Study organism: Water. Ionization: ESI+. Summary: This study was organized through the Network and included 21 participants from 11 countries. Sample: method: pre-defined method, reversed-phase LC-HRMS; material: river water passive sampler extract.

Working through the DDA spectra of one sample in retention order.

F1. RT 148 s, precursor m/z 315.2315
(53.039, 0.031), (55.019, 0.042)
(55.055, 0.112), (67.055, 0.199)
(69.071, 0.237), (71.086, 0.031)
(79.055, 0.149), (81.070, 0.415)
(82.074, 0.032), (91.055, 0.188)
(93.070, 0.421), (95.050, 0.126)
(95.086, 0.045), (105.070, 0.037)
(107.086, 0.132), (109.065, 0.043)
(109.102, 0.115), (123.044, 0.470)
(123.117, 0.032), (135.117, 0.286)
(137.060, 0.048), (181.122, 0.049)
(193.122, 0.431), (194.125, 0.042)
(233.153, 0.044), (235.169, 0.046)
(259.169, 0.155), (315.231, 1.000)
C21H31O2+; most likely C21H30O2 as [M+H]+. No structure assigned. (p = 0.97).
Fragment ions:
  53.039 C4H5+
  55.019 C3H3O+
  55.055 C4H7+
  67.055 C5H7+
  69.071 C5H9+
  71.086 C5H11+
  79.055 C6H7+
  81.070 C6H9+
  91.055 C7H7+
  93.070 C7H9+
  95.050 C6H7O+
  95.086 C7H11+
  105.070 C8H9+
  107.086 C8H11+
  109.065 C7H9O+
  109.102 C8H13+
  123.044 C7H7O2+
  123.117 C9H15+
  135.117 C10H15+
  137.060 C8H9O2+
  181.122 C11H17O2+
  193.122 C12H17O2+
  235.169 C15H23O2+ loss of C6H8
  315.231 C21H31O2+ (precursor)
Ranked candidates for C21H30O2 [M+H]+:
  delta9-Tetrahydrocannabinol, CCCCCc1cc(O)c2c(c1)OC(C)(C)C1CCC(C)=CC21 (16%)
  Cannabidiol, C=C(C)C1CCC(C)=CC1c1c(O)cc(CCCCC)cc1O (14%)
  C=C(C)C1CC(C)C=CC1c1c(O)cc(CCCCC)cc1O (4%)
  C=C(C)C1CCC=C(C)C1c1c(O)cc(CCCCC)cc1O (4%)
  something else (62%)

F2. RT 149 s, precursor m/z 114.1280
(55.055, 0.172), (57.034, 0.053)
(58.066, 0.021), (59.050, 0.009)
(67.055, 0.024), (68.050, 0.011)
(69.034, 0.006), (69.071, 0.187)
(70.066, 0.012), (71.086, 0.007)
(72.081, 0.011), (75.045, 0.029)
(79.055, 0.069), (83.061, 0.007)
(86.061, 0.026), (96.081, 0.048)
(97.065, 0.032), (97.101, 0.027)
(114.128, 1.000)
C7H16N+; most likely C7H15N as [M+H]+. No structure assigned. (p = 0.96).
Fragment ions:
  55.055 C4H7+ loss of C3H9N
  58.066 C3H8N+ loss of C4H8
  69.071 C5H9+ loss of C2H7N
  70.066 C4H8N+ loss of C3H8
  72.081 C4H10N+ loss of C3H6
  97.101 C7H13+ loss of NH3
  114.128 C7H16N+ (precursor)
Ranked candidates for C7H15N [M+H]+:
  Azocane, C1CCCNCCC1 (11%)
  2,6-Dimethylpiperidine, CC1CCCC(C)N1 (5%)
  2-ethylpiperidine, CCC1CCCCN1 (5%)
  2,4-dimethylpiperidine, CC1CCNC(C)C1 (4%)
  something else (75%)

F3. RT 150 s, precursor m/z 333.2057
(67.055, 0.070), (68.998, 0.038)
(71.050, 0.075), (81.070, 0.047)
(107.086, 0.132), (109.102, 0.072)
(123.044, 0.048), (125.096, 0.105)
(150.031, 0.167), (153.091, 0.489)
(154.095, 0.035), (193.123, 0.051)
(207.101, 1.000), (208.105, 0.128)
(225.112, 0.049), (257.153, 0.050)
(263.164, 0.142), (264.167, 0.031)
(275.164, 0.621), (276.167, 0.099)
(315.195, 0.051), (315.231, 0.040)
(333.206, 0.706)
C20H29O4+; most likely C20H28O4 as [M+H]+. No structure assigned. Likely class: Benzopyrans. (p = 0.97).
Fragment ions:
  67.055 C5H7+
  71.050 C4H7O+
  81.070 C6H9+
  107.086 C8H11+
  109.102 C8H13+
  123.044 C7H7O2+
  125.096 C8H13O+
  150.031 C8H6O3+•
  153.091 C9H13O2+
  193.123 C12H17O2+
  207.101 C12H15O3+
  225.112 C12H17O4+
  257.153 C17H21O2+ loss of C3H8O2
  263.164 C16H23O3+ loss of C4H6O
  275.164 C17H23O3+ loss of C3H6O
  333.206 C20H29O4+ (precursor)
Ranked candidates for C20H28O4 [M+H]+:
  Cannabichromanon, CCCCCc1cc(O)c2c(c1)OC(C)(C)C(CCC(C)=O)C2=O (53%)
  something else (47%)

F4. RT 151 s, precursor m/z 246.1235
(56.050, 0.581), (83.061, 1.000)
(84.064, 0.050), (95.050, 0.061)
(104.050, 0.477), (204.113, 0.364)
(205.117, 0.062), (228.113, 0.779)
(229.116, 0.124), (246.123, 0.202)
4-Acetamidoantipyrine, C13H15N3O2, [M+H]+, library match (level 2). SMILES CC(=O)Nc1c(C)n(C)n(-c2ccccc2)c1=O No standard was run, so an isomer is possible. (Azoles).
Fragment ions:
  56.050 C3H6N+
  83.061 C4H7N2+
  95.050 C6H7O+
  104.050 C7H6N+
  204.113 C11H14N3O+ loss of C2H2O
  228.113 C13H14N3O+ loss of H2O
  246.123 C13H16N3O2+ (precursor)

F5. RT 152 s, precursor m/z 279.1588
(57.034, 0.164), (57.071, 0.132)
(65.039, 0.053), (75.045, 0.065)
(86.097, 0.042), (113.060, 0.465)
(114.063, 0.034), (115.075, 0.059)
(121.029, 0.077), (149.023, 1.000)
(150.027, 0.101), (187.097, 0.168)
C16H23O4+; most likely C16H22O4 as [M+H]+. No structure assigned. Likely class: Benzene and substituted derivatives. (p = 0.92).
Fragment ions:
  57.034 C3H5O+
  57.071 C4H9+
  65.039 C5H5+
  75.045 C3H7O2+
  113.060 C6H9O2+
  115.075 C6H11O2+
  121.029 C7H5O2+
  149.023 C8H5O3+
  187.097 C9H15O4+ loss of C7H8
Ranked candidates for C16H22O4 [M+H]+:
  MEHP, CCCCC(CC)COC(=O)c1ccccc1C(=O)O (30%)
  Octyl hydrogen phthalate, CCCCCCCCOC(=O)c1ccccc1C(=O)O (8%)
  Dibutyl phthalate, CCCCOC(=O)c1ccccc1C(=O)OCCCC (5%)
  something else (57%)

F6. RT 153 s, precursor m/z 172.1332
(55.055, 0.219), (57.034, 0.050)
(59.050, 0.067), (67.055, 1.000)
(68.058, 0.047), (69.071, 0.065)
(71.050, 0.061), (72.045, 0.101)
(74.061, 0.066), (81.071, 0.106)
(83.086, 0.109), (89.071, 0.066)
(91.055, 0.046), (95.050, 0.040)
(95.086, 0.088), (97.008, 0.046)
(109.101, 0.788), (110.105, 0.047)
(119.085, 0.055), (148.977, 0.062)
Composition C9H18NO2+; not identified further. (p = 1.00).
Fragment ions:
  55.055 C4H7+
  57.034 C3H5O+
  59.050 C3H7O+
  67.055 C5H7+
  69.071 C5H9+
  71.050 C4H7O+
  81.071 C6H9+ loss of C3H9NO2
  83.086 C6H11+ loss of C3H7NO2
  91.055 C7H7+ loss of C2H11NO2
  95.086 C7H11+ loss of C2H7NO2
  109.101 C8H13+ loss of CH5NO2
  119.085 C9H11+ loss of 2 H2O + NH3

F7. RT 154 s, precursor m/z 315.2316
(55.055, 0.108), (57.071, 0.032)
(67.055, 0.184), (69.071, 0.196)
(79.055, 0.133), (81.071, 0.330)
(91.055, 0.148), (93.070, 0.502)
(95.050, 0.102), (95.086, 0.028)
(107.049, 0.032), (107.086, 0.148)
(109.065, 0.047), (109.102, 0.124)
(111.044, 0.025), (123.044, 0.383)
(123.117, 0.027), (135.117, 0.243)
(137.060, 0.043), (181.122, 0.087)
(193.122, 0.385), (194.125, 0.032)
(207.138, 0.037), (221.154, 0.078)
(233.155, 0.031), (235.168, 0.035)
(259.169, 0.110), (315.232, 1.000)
C21H31O2+; most likely C21H30O2 as [M+H]+. No structure assigned. (p = 0.97).
Fragment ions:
  55.055 C4H7+
  57.071 C4H9+
  67.055 C5H7+
  69.071 C5H9+
  79.055 C6H7+
  81.071 C6H9+
  91.055 C7H7+
  93.070 C7H9+
  95.050 C6H7O+
  95.086 C7H11+
  107.049 C7H7O+
  107.086 C8H11+
  109.065 C7H9O+
  109.102 C8H13+
  111.044 C6H7O2+
  123.044 C7H7O2+
  123.117 C9H15+
  135.117 C10H15+
  137.060 C8H9O2+
  181.122 C11H17O2+
  193.122 C12H17O2+
  207.138 C13H19O2+
  221.154 C14H21O2+ loss of C7H10
  233.155 C15H21O2+ loss of C6H10
  259.169 C17H23O2+ loss of C4H8
  315.232 C21H31O2+ (precursor)
Ranked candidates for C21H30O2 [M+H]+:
  delta9-Tetrahydrocannabinol, CCCCCc1cc(O)c2c(c1)OC(C)(C)C1CCC(C)=CC21 (16%)
  Cannabidiol, C=C(C)C1CCC(C)=CC1c1c(O)cc(CCCCC)cc1O (14%)
  C=C(C)C1CC(C)C=CC1c1c(O)cc(CCCCC)cc1O (4%)
  C=C(C)C1CCC=C(C)C1c1c(O)cc(CCCCC)cc1O (4%)
  something else (62%)

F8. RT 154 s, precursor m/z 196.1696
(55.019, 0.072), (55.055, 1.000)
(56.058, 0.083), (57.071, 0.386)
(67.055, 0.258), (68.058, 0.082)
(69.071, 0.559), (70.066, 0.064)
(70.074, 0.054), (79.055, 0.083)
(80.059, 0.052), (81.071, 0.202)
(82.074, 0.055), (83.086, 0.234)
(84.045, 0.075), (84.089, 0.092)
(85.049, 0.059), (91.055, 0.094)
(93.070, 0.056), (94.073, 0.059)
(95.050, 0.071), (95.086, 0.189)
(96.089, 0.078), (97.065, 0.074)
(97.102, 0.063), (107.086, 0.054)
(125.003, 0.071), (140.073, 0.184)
Composition C12H22NO+; not identified further. (p = 1.00).
Fragment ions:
  55.019 C3H3O+
  55.055 C4H7+
  57.071 C4H9+
  67.055 C5H7+
  69.071 C5H9+
  70.066 C4H8N+
  79.055 C6H7+
  81.071 C6H9+
  83.086 C6H11+
  84.045 C4H6NO+
  91.055 C7H7+
  93.070 C7H9+
  95.050 C6H7O+
  95.086 C7H11+
  97.065 C6H9O+ loss of C6H13N
  97.102 C7H13+ loss of C5H9NO
  107.086 C8H11+ loss of C4H11NO

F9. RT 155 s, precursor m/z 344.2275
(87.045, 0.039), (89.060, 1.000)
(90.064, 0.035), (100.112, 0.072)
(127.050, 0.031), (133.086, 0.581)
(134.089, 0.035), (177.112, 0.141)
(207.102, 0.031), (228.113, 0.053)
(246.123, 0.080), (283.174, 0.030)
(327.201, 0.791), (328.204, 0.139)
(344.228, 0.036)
C14H30O8, seen as [M+NH4]+; assigned to heptaethylene glycol, OCCOCCOCCOCCOCCOCCOCCO. Likely class: Organooxygen compounds. (p = 0.95).
Fragment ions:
  89.060 C4H9O2+ from *CCOCCO
  133.086 C6H13O3+ from *CCOCCOCCO
  177.112 C8H17O4+ from *CCOCCOCCOCCO
  344.228 C14H34NO8+ (precursor)
Ranked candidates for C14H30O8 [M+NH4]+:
  heptaethylene glycol, OCCOCCOCCOCCOCCOCCOCCO (95%)
  something else (5%)

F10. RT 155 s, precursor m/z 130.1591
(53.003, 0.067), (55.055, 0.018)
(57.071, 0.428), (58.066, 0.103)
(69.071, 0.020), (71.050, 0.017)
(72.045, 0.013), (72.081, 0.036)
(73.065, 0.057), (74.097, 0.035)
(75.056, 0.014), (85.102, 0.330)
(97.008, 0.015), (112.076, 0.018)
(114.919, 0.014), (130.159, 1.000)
Composition C8H20N+; not identified further. Likely class: Organonitrogen compounds. (p = 0.97).
Fragment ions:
  55.055 C4H7+ loss of C4H13N
  57.071 C4H9+ loss of C4H11N
  58.066 C3H8N+ loss of C5H12
  69.071 C5H9+ loss of C3H11N
  72.081 C4H10N+ loss of C4H10
  74.097 C4H12N+ loss of C4H8
  85.102 C6H13+ loss of C2H7N
  130.159 C8H20N+ (precursor)

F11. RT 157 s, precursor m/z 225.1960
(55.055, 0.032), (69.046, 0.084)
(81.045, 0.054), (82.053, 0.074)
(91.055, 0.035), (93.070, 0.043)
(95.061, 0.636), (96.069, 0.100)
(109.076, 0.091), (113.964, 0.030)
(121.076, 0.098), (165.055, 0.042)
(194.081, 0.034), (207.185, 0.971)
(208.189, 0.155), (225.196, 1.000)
C13H25N2O+; most likely C13H24N2O as [M+H]+. No structure assigned. (p = 0.98).
Fragment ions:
  69.046 C3H5N2+
  81.045 C4H5N2+
  93.070 C7H9+
  95.061 C5H7N2+
  109.076 C6H9N2+
  121.076 C7H9N2+
  207.185 C13H23N2+ loss of H2O
  225.196 C13H25N2O+ (precursor)
Ranked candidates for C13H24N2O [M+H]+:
  1-(1H-imidazol-2-yl)decan-1-ol, CCCCCCCCCC(O)c1ncc[nH]1 (31%)
  something else (69%)

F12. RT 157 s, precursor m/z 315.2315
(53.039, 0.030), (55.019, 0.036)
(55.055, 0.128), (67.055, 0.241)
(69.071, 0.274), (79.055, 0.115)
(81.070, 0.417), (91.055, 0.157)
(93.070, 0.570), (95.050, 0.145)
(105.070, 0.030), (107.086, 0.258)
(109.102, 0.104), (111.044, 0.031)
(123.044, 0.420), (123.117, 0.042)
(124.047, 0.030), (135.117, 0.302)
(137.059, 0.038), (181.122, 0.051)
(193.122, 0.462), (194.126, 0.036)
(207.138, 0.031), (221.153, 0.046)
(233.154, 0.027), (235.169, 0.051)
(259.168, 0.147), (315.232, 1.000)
C21H31O2+; most likely C21H30O2 as [M+H]+. No structure assigned. (p = 0.97).
Fragment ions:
  53.039 C4H5+
  55.019 C3H3O+
  55.055 C4H7+
  67.055 C5H7+
  69.071 C5H9+
  79.055 C6H7+
  81.070 C6H9+
  91.055 C7H7+
  93.070 C7H9+
  95.050 C6H7O+
  105.070 C8H9+
  107.086 C8H11+
  109.102 C8H13+
  111.044 C6H7O2+
  123.044 C7H7O2+
  123.117 C9H15+
  135.117 C10H15+
  137.059 C8H9O2+
  181.122 C11H17O2+
  193.122 C12H17O2+
  207.138 C13H19O2+
  221.153 C14H21O2+ loss of C7H10
  233.154 C15H21O2+ loss of C6H10
  235.169 C15H23O2+ loss of C6H8
  315.232 C21H31O2+ (precursor)
Ranked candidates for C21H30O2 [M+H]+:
  delta9-Tetrahydrocannabinol, CCCCCc1cc(O)c2c(c1)OC(C)(C)C1CCC(C)=CC21 (16%)
  Cannabidiol, C=C(C)C1CCC(C)=CC1c1c(O)cc(CCCCC)cc1O (14%)
  C=C(C)C1CC(C)C=CC1c1c(O)cc(CCCCC)cc1O (4%)
  C=C(C)C1CCC=C(C)C1c1c(O)cc(CCCCC)cc1O (4%)
  something else (62%)

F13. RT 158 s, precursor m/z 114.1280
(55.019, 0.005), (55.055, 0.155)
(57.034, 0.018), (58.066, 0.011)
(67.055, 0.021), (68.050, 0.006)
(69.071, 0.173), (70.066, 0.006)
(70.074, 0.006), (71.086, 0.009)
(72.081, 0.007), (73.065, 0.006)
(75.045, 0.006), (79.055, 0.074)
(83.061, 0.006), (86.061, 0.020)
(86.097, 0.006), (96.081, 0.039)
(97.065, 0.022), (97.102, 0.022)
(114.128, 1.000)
Composition C7H16N+; not identified further. (p = 1.00).
Fragment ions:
  55.055 C4H7+ loss of C3H9N
  58.066 C3H8N+ loss of C4H8
  69.071 C5H9+ loss of C2H7N
  71.086 C5H11+ loss of C2H5N
  97.102 C7H13+ loss of NH3
  114.128 C7H16N+ (precursor)

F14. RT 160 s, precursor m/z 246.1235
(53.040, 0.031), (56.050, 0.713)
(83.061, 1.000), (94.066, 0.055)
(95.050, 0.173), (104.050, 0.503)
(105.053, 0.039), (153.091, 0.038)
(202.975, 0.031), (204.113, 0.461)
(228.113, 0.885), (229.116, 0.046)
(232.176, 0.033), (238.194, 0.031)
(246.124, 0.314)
[M+H]+ of 4-Acetamidoantipyrine (C13H15N3O2); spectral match. CC(=O)Nc1c(C)n(C)n(-c2ccccc2)c1=O Isomers are not excluded.
Fragment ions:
  56.050 C3H6N+
  83.061 C4H7N2+
  94.066 C6H8N+
  95.050 C6H7O+
  104.050 C7H6N+
  204.113 C11H14N3O+ loss of C2H2O
  228.113 C13H14N3O+ loss of H2O
  246.124 C13H16N3O2+ (precursor)

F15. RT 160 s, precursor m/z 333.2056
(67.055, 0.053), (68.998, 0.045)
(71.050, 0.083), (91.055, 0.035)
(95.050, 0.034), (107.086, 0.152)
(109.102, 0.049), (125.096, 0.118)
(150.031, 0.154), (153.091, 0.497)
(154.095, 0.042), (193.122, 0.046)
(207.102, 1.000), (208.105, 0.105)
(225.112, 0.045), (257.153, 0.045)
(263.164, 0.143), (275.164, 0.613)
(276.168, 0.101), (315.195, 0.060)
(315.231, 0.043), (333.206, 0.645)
C20H29O4+; most likely C20H28O4 as [M+H]+. No structure assigned. Likely class: Benzopyrans. (p = 0.97).
Fragment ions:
  67.055 C5H7+
  68.998 C3HO2+
  71.050 C4H7O+
  107.086 C8H11+
  109.102 C8H13+
  125.096 C8H13O+
  150.031 C8H6O3+•
  153.091 C9H13O2+
  193.122 C12H17O2+
  207.102 C12H15O3+
  225.112 C12H17O4+
  275.164 C17H23O3+ loss of C3H6O
  315.195 C20H27O3+ loss of H2O
  333.206 C20H29O4+ (precursor)
Ranked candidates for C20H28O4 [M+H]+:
  Cannabichromanon, CCCCCc1cc(O)c2c(c1)OC(C)(C)C(CCC(C)=O)C2=O (53%)
  something else (47%)

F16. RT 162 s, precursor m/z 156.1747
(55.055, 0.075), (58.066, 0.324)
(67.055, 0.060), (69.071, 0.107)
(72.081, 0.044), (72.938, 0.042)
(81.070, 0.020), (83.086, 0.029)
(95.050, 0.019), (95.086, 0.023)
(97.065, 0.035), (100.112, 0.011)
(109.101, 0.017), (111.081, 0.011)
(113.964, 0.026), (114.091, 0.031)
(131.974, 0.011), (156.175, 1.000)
Composition C10H22N+; not identified further. (p = 0.99).
Fragment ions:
  55.055 C4H7+
  58.066 C3H8N+ loss of C7H14
  67.055 C5H7+ loss of C5H15N
  69.071 C5H9+ loss of C5H13N
  72.081 C4H10N+ loss of C6H12
  81.070 C6H9+ loss of C4H13N
  83.086 C6H11+ loss of C4H11N
  156.175 C10H22N+ (precursor)

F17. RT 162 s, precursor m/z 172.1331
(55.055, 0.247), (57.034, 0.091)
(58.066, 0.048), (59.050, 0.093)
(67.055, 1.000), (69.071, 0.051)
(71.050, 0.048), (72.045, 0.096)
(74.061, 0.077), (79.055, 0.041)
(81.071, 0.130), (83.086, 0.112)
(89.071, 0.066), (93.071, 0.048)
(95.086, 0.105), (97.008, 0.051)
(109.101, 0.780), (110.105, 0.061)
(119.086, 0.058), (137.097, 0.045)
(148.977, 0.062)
Composition C9H18NO2+; not identified further. (p = 1.00).
Fragment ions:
  55.055 C4H7+
  57.034 C3H5O+
  59.050 C3H7O+
  67.055 C5H7+
  69.071 C5H9+
  71.050 C4H7O+
  79.055 C6H7+ loss of C3H11NO2
  81.071 C6H9+ loss of C3H9NO2
  83.086 C6H11+ loss of C3H7NO2
  93.071 C7H9+ loss of C2H9NO2
  95.086 C7H11+ loss of C2H7NO2
  109.101 C8H13+ loss of CH5NO2
  119.086 C9H11+ loss of 2 H2O + NH3
  137.097 C9H13O+ loss of H2O + NH3

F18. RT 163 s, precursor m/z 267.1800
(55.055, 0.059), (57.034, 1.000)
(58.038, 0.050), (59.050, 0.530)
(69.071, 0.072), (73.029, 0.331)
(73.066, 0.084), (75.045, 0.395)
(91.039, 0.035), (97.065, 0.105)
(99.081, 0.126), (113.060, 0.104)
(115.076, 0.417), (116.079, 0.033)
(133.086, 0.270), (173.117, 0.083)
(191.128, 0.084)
C12H27O6+; most likely C12H26O6 as [M+H]+. No structure assigned. (p = 1.00).
Fragment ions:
  55.055 C4H7+
  57.034 C3H5O+
  59.050 C3H7O+
  69.071 C5H9+
  73.029 C3H5O2+
  73.066 C4H9O+
  75.045 C3H7O2+
  97.065 C6H9O+
  99.081 C6H11O+
  113.060 C6H9O2+
  115.076 C6H11O2+
  133.086 C6H13O3+
  173.117 C9H17O3+ loss of C3H10O3
  191.128 C9H19O4+ loss of C3H8O2
Ranked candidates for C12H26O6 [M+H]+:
  1-[2,3-bis(2-hydroxypropoxy)propoxy]propan-2-ol, CC(O)COCC(COCC(C)O)OCC(C)O (9%)
  3-[2,3-bis(3-hydroxypropoxy)propoxy]propan-1-ol, OCCCOCC(COCCCO)OCCCO (6%)
  something else (85%)

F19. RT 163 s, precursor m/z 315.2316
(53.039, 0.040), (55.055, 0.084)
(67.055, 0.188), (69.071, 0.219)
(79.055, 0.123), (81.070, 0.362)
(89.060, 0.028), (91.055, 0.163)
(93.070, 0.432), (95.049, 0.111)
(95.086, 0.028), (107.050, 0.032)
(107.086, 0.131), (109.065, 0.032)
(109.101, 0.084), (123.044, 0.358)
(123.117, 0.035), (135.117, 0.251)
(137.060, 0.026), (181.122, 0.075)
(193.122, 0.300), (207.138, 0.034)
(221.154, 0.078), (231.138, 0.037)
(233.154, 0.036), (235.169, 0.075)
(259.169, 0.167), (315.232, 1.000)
C21H31O2+; most likely C21H30O2 as [M+H]+. No structure assigned. (p = 0.97).
Fragment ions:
  53.039 C4H5+
  55.055 C4H7+
  67.055 C5H7+
  69.071 C5H9+
  79.055 C6H7+
  81.070 C6H9+
  91.055 C7H7+
  93.070 C7H9+
  95.049 C6H7O+
  95.086 C7H11+
  107.050 C7H7O+
  107.086 C8H11+
  109.065 C7H9O+
  109.101 C8H13+
  123.044 C7H7O2+
  123.117 C9H15+
  135.117 C10H15+
  137.060 C8H9O2+
  181.122 C11H17O2+
  193.122 C12H17O2+
  207.138 C13H19O2+
  221.154 C14H21O2+ loss of C7H10
  231.138 C15H19O2+ loss of C6H12
  233.154 C15H21O2+ loss of C6H10
  235.169 C15H23O2+ loss of C6H8
  259.169 C17H23O2+ loss of C4H8
  315.232 C21H31O2+ (precursor)
Ranked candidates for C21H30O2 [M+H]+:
  delta9-Tetrahydrocannabinol, CCCCCc1cc(O)c2c(c1)OC(C)(C)C1CCC(C)=CC21 (16%)
  Cannabidiol, C=C(C)C1CCC(C)=CC1c1c(O)cc(CCCCC)cc1O (14%)
  C=C(C)C1CC(C)C=CC1c1c(O)cc(CCCCC)cc1O (4%)
  C=C(C)C1CCC=C(C)C1c1c(O)cc(CCCCC)cc1O (4%)
  something else (62%)

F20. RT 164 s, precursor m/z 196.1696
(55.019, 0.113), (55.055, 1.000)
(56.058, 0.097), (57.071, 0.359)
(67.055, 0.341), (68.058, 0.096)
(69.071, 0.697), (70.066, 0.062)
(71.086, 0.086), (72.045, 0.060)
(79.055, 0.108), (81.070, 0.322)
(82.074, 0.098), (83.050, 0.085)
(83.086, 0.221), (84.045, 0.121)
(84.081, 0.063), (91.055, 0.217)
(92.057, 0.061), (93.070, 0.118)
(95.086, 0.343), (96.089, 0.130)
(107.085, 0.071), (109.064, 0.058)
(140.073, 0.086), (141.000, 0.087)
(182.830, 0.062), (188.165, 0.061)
Composition C12H22NO+; not identified further. (p = 1.00).
Fragment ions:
  55.019 C3H3O+
  55.055 C4H7+
  57.071 C4H9+
  67.055 C5H7+
  69.071 C5H9+
  70.066 C4H8N+
  71.086 C5H11+
  72.045 C3H6NO+
  79.055 C6H7+
  81.070 C6H9+
  83.050 C5H7O+
  83.086 C6H11+
  84.045 C4H6NO+
  84.081 C5H10N+
  91.055 C7H7+
  93.070 C7H9+
  95.086 C7H11+
  107.085 C8H11+ loss of C4H11NO
  109.064 C7H9O+ loss of C5H13N
